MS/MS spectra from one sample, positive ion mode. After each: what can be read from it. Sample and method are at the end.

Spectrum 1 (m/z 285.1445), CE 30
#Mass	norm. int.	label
57.0705	99	C4H9+
70.0655	96	C4H8N+
71.0860	122	C5H11+
84.0810	136	C5H10N+
85.1013	60	C6H13+
86.0964	102	C5H12N+
87.0439	74	C4H7O2+
89.0598	71	C4H9O2+
116.0706	78	C5H10NO2+
149.1068	81	C9H13N2+
159.1380	138	C9H19O2+
161.1071	78	C10H13N2+
175.1227	63	C11H15N2+
189.1016	94	C11H13N2O+
195.1122	58	C10H15N2O2+
203.1179	347	C12H15N2O+
207.1122	64	C11H15N2O2+
221.1285	165	C12H17N2O2+
231.1125	156	C13H15N2O2+
249.1233	148	C13H17N2O3+
267.1339	243	C13H19N2O4+
285.1444	1000	precursor
Interpretation: C13H21N2O5+; most likely C13H20N2O5 as [M+H]+. No structure assigned. Estimated probability 0.82. Retention time: 286 s.

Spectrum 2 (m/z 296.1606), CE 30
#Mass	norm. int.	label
70.0657	40
83.0607	21
84.0810	87	C5H10N+
86.0965	22
87.0442	61	C4H7O2+
89.0596	72
103.0388	123	C4H7O3+
132.0808	53	C9H10N+
133.0858	27
149.1073	65	C9H13N2+
150.0912	20
191.1178	1000	C11H15N2O+
192.1208	55
208.1440	24
212.1389	53	C10H18N3O2+
233.1280	40
236.1394	43	C12H18N3O2+
251.1012	63
254.1498	270	C12H20N3O3+
278.1214	25
278.1506	30
296.1608	131	precursor
Interpretation: Ion formula probably C14H22N3O4+. Estimated probability 0.66. Retention time: 287 s.
Candidates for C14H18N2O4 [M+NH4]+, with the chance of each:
  2-(2-acetamidopropanoylamino)-3-phenylpropanoic acid, CC(=O)NC(C)C(=O)NC(Cc1ccccc1)C(=O)O 15%
  none of these 85%

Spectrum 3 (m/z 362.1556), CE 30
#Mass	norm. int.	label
56.0501	89	C3H6N+
69.0081	195	C2HN2O+
70.0292	387	C3H4NO+
70.0656	295	C4H8N+
84.0808	88	C5H10N+
86.0965	1000	C5H12N+
88.0394	425	C3H6NO2+
116.0706	714	C5H10NO2+
132.1016	363	C6H14NO2+
158.0444	129	C6H8NO4+
171.0760	233	C7H11N2O3+
185.0553	480	C7H9N2O4+
201.1233	228	C9H17N2O3+
203.0662	185	C7H11N2O5+
219.0793	101
231.0613	509	C8H11N2O6+
247.0738	76
247.1293	284	C10H19N2O5+
298.1398	102	C13H20N3O5+
316.1518	116
344.1463	100	C14H22N3O7+
362.1571	463	precursor
Interpretation: C14H24N3O8+; most likely C14H23N3O8 as [M+H]+. No structure assigned. Class: Polypeptides. Estimated probability 0.91. Retention time: 292 s.
Candidates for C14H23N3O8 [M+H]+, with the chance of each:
  Asp-Asp-Leu, CC(C)CC(NC(=O)C(CC(=O)O)NC(=O)C(N)CC(=O)O)C(=O)O 6%
  Asp-Asp-Ile, CCC(C)C(NC(=O)C(CC(=O)O)NC(=O)C(N)CC(=O)O)C(=O)O 6%
  none of these 88%

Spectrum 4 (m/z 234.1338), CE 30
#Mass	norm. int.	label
57.0706	55	C4H9+
70.0657	45	C4H8N+
72.0448	80	C3H6NO+
73.0289	52	C3H5O2+
81.0702	112	C6H9+
84.0809	120	C5H10N+
88.0216	69
90.0550	1000	C3H8NO2+
98.0236	81	C4H4NO2+
98.9014	53
99.0807	57	C6H11O+
109.0647	201	C7H9O+
116.0344	95	C4H6NO3+
116.0703	66	C5H10NO2+
138.0912	152	C8H12NO+
149.9836	59
198.1116	321	C10H16NO3+
216.1233	232	C10H18NO4+
234.1334	306	precursor
Interpretation: C10H20NO5+; most likely C10H19NO5 as [M+H]+. No structure assigned. Estimated probability 0.97. Retention time: 292 s.
Candidates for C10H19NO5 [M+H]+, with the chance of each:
  CC(O)C(C)(C)C(O)C(=O)NCCC(=O)O 20%
  CCC(C)(CO)C(O)C(=O)NCCC(=O)O (in silico) 10%
  CC(C)(CCO)C(O)C(=O)NCCC(=O)O 3%
  none of these 67%

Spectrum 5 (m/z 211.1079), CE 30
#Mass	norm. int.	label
70.0657	146	C4H8N+
72.0812	1000	C4H10N+
80.0499	88	C5H6N+
84.0809	138	C5H10N+
85.0398	89	C3H5N2O+
86.0965	136	C5H12N+
89.0418	104
108.0444	108	C6H6NO+
113.0345	129	C4H5N2O2+
113.1072	133	C6H13N2+
120.0805	261	C8H10N+
122.0234	212	C6H4NO2+
122.0964	877	C8H12N+
139.1230	268	C8H15N2+
141.1021	395	C7H13N2O+
150.0908	288	C9H12NO+
152.0342	455	C7H6NO3+
156.1154	91
167.1179	374	C9H15N2O+
175.0864	160	C10H11N2O+
194.0808	219	C10H12NO3+
211.1074	825	precursor
Interpretation: Ion formula C10H15N2O3+; adduct and structure open. Estimated probability 0.99. Retention time: 293 s.

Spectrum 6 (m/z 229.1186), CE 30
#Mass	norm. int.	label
69.0704	47	C5H9+
70.0656	316	C4H8N+
72.0814	61	C4H10N+
84.0810	109	C5H10N+
85.0399	157	C3H5N2O+
86.0965	658	C5H12N+
87.1000	47
96.0810	50	C6H10N+
113.0347	144	C4H5N2O2+
113.1075	124	C6H13N2+
114.0664	65
116.0705	1000	C5H10NO2+
141.1022	558	C7H13N2O+
150.1548	35
159.9224	31
169.0972	213	C8H13N2O2+
169.1719	41
183.1129	32
188.0889	39
211.1078	810	C10H15N2O3+
212.0910	39
229.1189	76	precursor
Interpretation: C10H17N2O4+; most likely C10H16N2O4 as [M+H]+. No structure assigned. Class: Carboxylic acids and derivatives. Estimated probability 0.97. Retention time: 294 s.
Candidates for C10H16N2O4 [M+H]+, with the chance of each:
  CC(C)CC1NC(=O)C(CC(=O)O)NC1=O 17%
  2-(5-butan-2-yl-3,6-dioxopiperazin-2-yl)acetic acid, CCC(C)C1NC(=O)C(CC(=O)O)NC1=O (in silico) 4%
  none of these 79%

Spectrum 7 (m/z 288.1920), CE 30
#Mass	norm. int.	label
50.0361	48
70.0657	142	C4H8N+
72.0813	75	C4H10N+
84.0809	1000	C5H10N+
86.0967	151	C5H12N+
98.0967	64	C6H12N+
103.0542	133	C8H7+
107.0493	108	C7H7O+
130.0863	55	C6H12NO2+
131.0491	92	C9H7O+
140.0343	211	C6H6NO3+
144.1021	312	C7H14NO2+
199.1078	59	C9H15N2O3+
224.1756	310	C12H22N3O+
227.1752	339	C12H23N2O2+
262.1342	50
270.1809	752	C13H24N3O3+
Interpretation: Ion formula probably C13H26N3O4+. Estimated probability 0.75. Retention time: 295 s.

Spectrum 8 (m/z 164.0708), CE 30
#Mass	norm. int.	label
50.9162	22
55.9349	24
57.0340	26	C3H5O+
81.0702	24	C6H9+
91.0541	37	C7H7+
95.0491	38	C6H7O+
109.0645	37	C7H9O+
113.1142	25
116.9665	31
117.9662	36
119.0491	39	C8H7O+
121.0286	29	C7H5O2+
123.0440	108	C7H7O2+
136.0758	46	C8H10NO+
137.0597	311	C8H9O2+
139.9821	43
140.9821	107
141.9789	48
146.0600	94	C9H8NO+
147.0440	42	C9H7O2+
149.0468	36	C8H7NO2+•
164.0705	1000	precursor
Interpretation: Ion formula C9H10NO2+; adduct and structure open. Estimated probability 0.94. Retention time: 296 s.

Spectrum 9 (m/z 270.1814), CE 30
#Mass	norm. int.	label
82.0654	49	C5H8N+
84.0445	25
84.0809	1000	C5H10N+
98.0963	34
130.0497	132	C5H8NO3+
130.0862	49	C6H12NO2+
141.1009	33
143.1179	46	C7H15N2O+
155.1178	21
181.1701	39
182.1544	34
199.1075	60	C9H15N2O3+
224.1757	322	C12H22N3O+
227.1754	298	C12H23N2O2+
270.1811	367	precursor
Interpretation: Ion formula probably C13H24N3O3+. Class: Carboxylic acids and derivatives. Estimated probability 0.89. May be an in-source fragment of scan 7. Retention time: 297 s.

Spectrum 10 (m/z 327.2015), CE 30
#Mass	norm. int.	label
70.0657	60
84.0809	28
87.0442	28
89.0597	685	C4H9O2+ (*CCOCCO)
98.9841	485
103.0389	76	C4H7O3+
107.0704	24
116.0704	24
130.0861	26
133.0858	438
174.9920	105
177.1122	176	C8H17O4+ (*CCOCCOCCOCCO)
195.1227	27
239.1490	31
251.0005	33
283.1750	1000	C12H27O7+
327.2014	170	precursor
Interpretation: C14H30O8, seen as [M+H]+; assigned to heptaethylene glycol, OCCOCCOCCOCCOCCOCCOCCO. Class: Organooxygen compounds. Estimated probability 0.94. Retention time: 298 s.
Candidates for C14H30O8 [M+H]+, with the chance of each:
  heptaethylene glycol, OCCOCCOCCOCCOCCOCCOCCO 94%
  none of these 6%

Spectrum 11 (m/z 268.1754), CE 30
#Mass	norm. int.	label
51.0259	72
68.9072	64
70.0658	211
84.0809	482
86.0601	743
86.0967	135
87.0443	117	C4H7O2+
89.0599	89	C4H9O2+
101.0596	1000	C5H9O2+
104.0705	200
116.0704	101
117.0547	404	C5H9O3+
123.0442	396	C7H7O2+
130.0864	86
145.0857	97	C7H13O3+
165.0548	319
169.0355	119
222.1596	165
223.1175	419	C9H19O6+
233.1374	125	C11H21O5+
Interpretation: Ion formula C11H26NO6+; adduct and structure open. Estimated probability 0.93. Retention time: 300 s.

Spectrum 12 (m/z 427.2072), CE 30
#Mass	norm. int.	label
70.0657	142	C4H8N+
72.0813	60	C4H10N+
84.0813	73	C5H10N+
86.0968	54	C5H12N+
91.0543	102	C7H7+
116.0706	108	C5H10NO2+
120.0807	571	C8H10N+
171.0804	120	C12H11O+
196.0969	122	C10H14NO3+
198.0918	208	C13H12NO+
230.1176	61	C14H16NO2+
246.1122	88	C14H16NO3+
264.1235	109	C14H18NO4+
265.1553	123	C14H21N2O3+
297.1570	88
343.1651	1000	C19H23N2O4+
344.1679	64
373.1759	168	C20H25N2O5+
391.1860	503	C20H27N2O6+
392.1892	62
409.1945	257
427.2083	179	precursor
Interpretation: C20H31N2O8+; most likely C20H30N2O8 as [M+H]+. No structure assigned. Class: Carboxylic acids and derivatives. Estimated probability 0.98. Retention time: 300 s.
Candidates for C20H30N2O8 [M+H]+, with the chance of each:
  CC(C)C(NC(=O)C(Cc1ccccc1)NCC(=O)C(O)C(O)C(O)CO)C(=O)O (in silico) 13%
  none of these 87%

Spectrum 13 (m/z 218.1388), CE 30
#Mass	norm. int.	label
67.0548	40	C5H7+
70.0657	32
71.0496	152	C4H7O+
84.0809	707	C5H10N+
85.0650	526	C5H9O+
87.0442	50	C4H7O2+
88.0217	57
88.0757	43	C4H10NO+
95.0490	52	C6H7O+
102.0912	794	C5H12NO+
131.9744	38
148.0967	1000	C6H14NO3+
149.9848	47
166.9875	40
172.1330	661	C9H18NO2+
218.1379	110	precursor
Interpretation: Ion formula C10H20NO4+; adduct and structure open. Class: Carboxylic acids and derivatives. Estimated probability 1.00. Retention time: 303 s.

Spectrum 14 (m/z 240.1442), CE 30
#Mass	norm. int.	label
59.0497	195	C3H7O+
70.0656	43
84.0808	54
86.0966	26
87.0440	48	C4H7O2+
89.0597	94	C4H9O2+
90.0629	24
103.0389	24
110.0712	21
116.0703	26
117.0545	1000	C5H9O3+
133.0856	42
134.0965	28
135.0650	36
163.0962	70	C7H15O4+
223.1178	245	C9H19O6+
Interpretation: Ion formula C9H22NO6+; adduct and structure open. Class: Carboxylic acids and derivatives. Estimated probability 1.00. Retention time: 303 s.

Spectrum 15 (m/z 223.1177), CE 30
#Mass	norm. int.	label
58.0658	24
59.0497	344	C3H7O+
73.0289	34
84.0808	22
87.0441	87	C4H7O2+
89.0598	110	C4H9O2+
93.0699	84	C7H9+
103.0387	22
103.0754	27
117.0545	1000	C5H9O3+
118.0582	22
121.0646	33
133.0858	21
149.0229	70
155.9747	27
163.0962	41	C7H15O4+
164.1269	48
165.0548	78
177.0546	22
200.9717	43
223.1157	37	precursor
Interpretation: C9H19O6+; most likely C9H18O6 as [M+H]+. No structure assigned. Estimated probability 0.99. Retention time: 305 s.
Candidates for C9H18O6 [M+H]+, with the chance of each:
  methyl 2-[2-[2-(2-hydroxyethoxy)ethoxy]ethoxy]acetate, COC(=O)COCCOCCOCCO 9%
  2-[2-(2-hydroxyethoxy)ethoxy]ethyl 2-methoxyacetate, COCC(=O)OCCOCCOCCO 4%
  none of these 87%

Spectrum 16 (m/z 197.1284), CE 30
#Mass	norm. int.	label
67.0547	20
68.0498	35
70.0657	22
72.0814	23
80.0496	20
84.0809	398	C5H10N+
95.0853	30
117.1346	22
130.0861	149	C6H12NO2+
134.0962	1000	C9H12N+
135.0996	32
151.0862	23
154.0863	28
197.1284	290	precursor
Interpretation: Ion formula C10H17N2O2+; adduct and structure open. Class: Carboxylic acids and derivatives. Estimated probability 1.00. Retention time: 306 s.

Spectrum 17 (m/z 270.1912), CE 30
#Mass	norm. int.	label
72.9376	83
84.0447	252
84.0809	451
86.0966	63
89.0597	703	C4H9O2+
90.9476	127
96.0855	178
129.0658	95
130.0498	1000
130.0865	70
133.0856	155
141.1066	136
147.0763	143
177.1117	118	C8H17O4+
178.9998	384
195.1225	160	C8H19O5+
202.0144	61
224.1759	206
227.1752	101
248.0334	99
253.1648	299	C11H25O6+
266.0419	60
Interpretation: Ion formula C11H28NO6+; adduct and structure open. Class: Organooxygen compounds. Estimated probability 0.97. Retention time: 308 s.

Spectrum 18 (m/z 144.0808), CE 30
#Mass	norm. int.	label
98.0601	9
99.0441	10
103.0540	6	C8H7+
115.0546	8	C9H7+
117.0697	65	C9H9+
144.0808	1000	precursor
Interpretation: Ion formula C10H10N+; adduct and structure open. Estimated probability 1.00. Retention time: 308 s.

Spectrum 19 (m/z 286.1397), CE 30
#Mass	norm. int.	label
70.0655	63	C4H8N+
84.0811	44	C5H10N+
85.0399	83	C3H5N2O+
86.0966	1000	C5H12N+
87.0999	31
113.0346	80	C4H5N2O2+
132.1020	197	C6H14NO2+
142.1229	32
155.0450	231	C6H7N2O3+
201.1222	26
240.1340	84	C11H18N3O3+
268.1285	35
286.1384	38	precursor
Interpretation: C12H20N3O5+; most likely C12H19N3O5 as [M+H]+. No structure assigned. Class: Carboxylic acids and derivatives. Estimated probability 0.93. Retention time: 309 s.
Candidates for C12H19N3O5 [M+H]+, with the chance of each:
  CC(C)CC(NC(=O)CCC1NC(=O)NC1=O)C(=O)O 26%
  none of these 74%

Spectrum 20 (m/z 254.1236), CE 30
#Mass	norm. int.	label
59.0497	187	C3H7O+
87.0441	24
89.0598	167	C4H9O2+
90.0630	89
103.0389	109	C4H7O3+
117.0546	1000	C5H9O3+
118.0578	26
133.0852	23
134.0889	26
135.0651	36
136.0756	94
179.0913	97	C7H15O5+
208.0972	54
237.0969	42	C9H17O7+
Interpretation: Ion formula C9H20NO7+; adduct and structure open. Class: Carboxylic acids and derivatives. Estimated probability 1.00. Retention time: 310 s.

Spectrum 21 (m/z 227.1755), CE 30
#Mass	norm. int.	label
84.0810	51	C5H10N+
86.0965	33
95.0851	21
114.0913	1000	C6H12NO+
115.0948	25
Interpretation: Ion formula C12H23N2O2+; adduct and structure open. Estimated probability 0.99. Retention time: 312 s.

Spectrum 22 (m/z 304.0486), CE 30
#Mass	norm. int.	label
63.0046	40
70.0658	73	C4H8N+
77.9802	42
84.0810	89	C5H10N+
86.0970	54
89.0596	89	C4H9O2+
111.1167	83
112.0753	55	C6H10NO+
120.0807	60	C8H10N+
130.0652	48	C9H8N+
156.0111	105	C6H6NO2S+
158.8371	54
164.0343	69	C8H6NO3+
184.0067	154	C7H6NO3S+
198.0215	140	C8H8NO3S+
202.0169	178	C7H8NO4S+
240.0328	297	C10H10NO4S+
244.0275	1000	C9H10NO5S+
268.0278	403	C11H10NO5S+
286.0377	772	C11H12NO6S+
304.0487	531	precursor
Interpretation: C11H14NO7S+; most likely C11H13NO7S as [M+H]+. No structure assigned. Estimated probability 0.74. Retention time: 314 s.

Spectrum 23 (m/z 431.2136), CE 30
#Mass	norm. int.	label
60.0449	31
69.0704	51	C5H9+
70.0657	145	C4H8N+
84.0809	41	C5H10N+
86.0966	1000	C5H12N+
116.0705	379	C5H10NO2+
157.0608	56	C6H9N2O3+
175.0711	49	C6H11N2O4+
190.7963	24
203.0658	71	C7H11N2O5+
229.1549	59	C11H21N2O3+
288.1577	34
298.1400	59	C13H20N3O5+
316.1507	263	C13H22N3O6+
431.2137	23	precursor
Interpretation: C18H31N4O8+; most likely C18H30N4O8 as [M+H]+. No structure assigned. Estimated probability 0.97. Retention time: 316 s.
Candidates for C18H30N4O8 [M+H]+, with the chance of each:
  CC(C)CC(NC(=O)C(CC(=O)O)NC(=O)C(N)CO)C(=O)N1CCCC1C(=O)O (in silico) 5%
  CC(C)CC(NC(=O)C(CO)NC(=O)C(N)CC(=O)O)C(=O)N1CCCC1C(=O)O (in silico) 4%
  CCC(C)C(NC(=O)C(CO)NC(=O)C(N)CC(=O)O)C(=O)N1CCCC1C(=O)O (in silico) 4%
  CCC(C)C(NC(=O)C(CC(=O)O)NC(=O)C(N)CO)C(=O)N1CCCC1C(=O)O (in silico) 3%
  none of these 84%

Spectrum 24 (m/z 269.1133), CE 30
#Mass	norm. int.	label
69.0705	33
69.9860	33
70.0656	63	C4H8N+
84.0444	45	C4H6NO+
84.0809	176	C5H10N+
96.0853	52
129.0662	44	C5H9N2O2+
130.0498	231	C5H8NO3+
130.0862	42	C6H12NO2+
134.0962	742	C9H12N+
135.0989	46
161.1071	391	C10H13N2+
178.0860	886	C10H12NO2+
179.0891	49
179.1174	44	C10H15N2O+
197.1274	112
205.0970	1000	C11H13N2O2+
206.1006	61
223.1083	206	C11H15N2O3+
225.1236	43	C11H17N2O3+
238.0706	45	C11H12NO5+
269.1128	264	precursor
Interpretation: C12H17N2O5+; most likely C12H16N2O5 as [M+H]+. No structure assigned. Class: Carboxylic acids and derivatives. Estimated probability 0.98. Retention time: 320 s.
Candidates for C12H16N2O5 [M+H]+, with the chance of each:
  NC(CCCCn1c(C=O)ccc1C(=O)O)C(=O)O (in silico) 18%
  none of these 82%

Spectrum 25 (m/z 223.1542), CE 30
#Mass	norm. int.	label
58.0657	102
59.0497	983	C3H7O+
60.0813	116
70.0660	57
73.0288	160	C3H5O2+
79.0545	123	C6H7+
84.0810	88
86.0962	63
87.0443	108	C4H7O2+
89.0598	1000	C4H9O2+
93.0698	329	C7H9+
103.0753	62	C5H11O2+
107.0703	111	C4H11O3+
117.0547	109	C5H9O3+
121.0646	220	C8H9O+
138.0913	56
149.0236	291
155.9749	163
165.0544	343
177.0538	98
177.9561	120
200.9721	136
Interpretation: C10H23O5+; most likely C10H22O5 as [M+H]+. No structure assigned. Class: Organooxygen compounds. Estimated probability 0.96. Retention time: 325 s.
Candidates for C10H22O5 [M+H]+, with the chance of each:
  CC(O)COC(C)COCCOCCO (in silico) 13%
  2-[2-[2-(2-hydroxyethoxy)ethoxy]propoxy]propan-1-ol, CC(CO)OCC(C)OCCOCCO 4%
  Tetraglyme, COCCOCCOCCOCCOC 4%
  none of these 79%

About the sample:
Acquired on: Thermo Scientific Q Exactive Plus
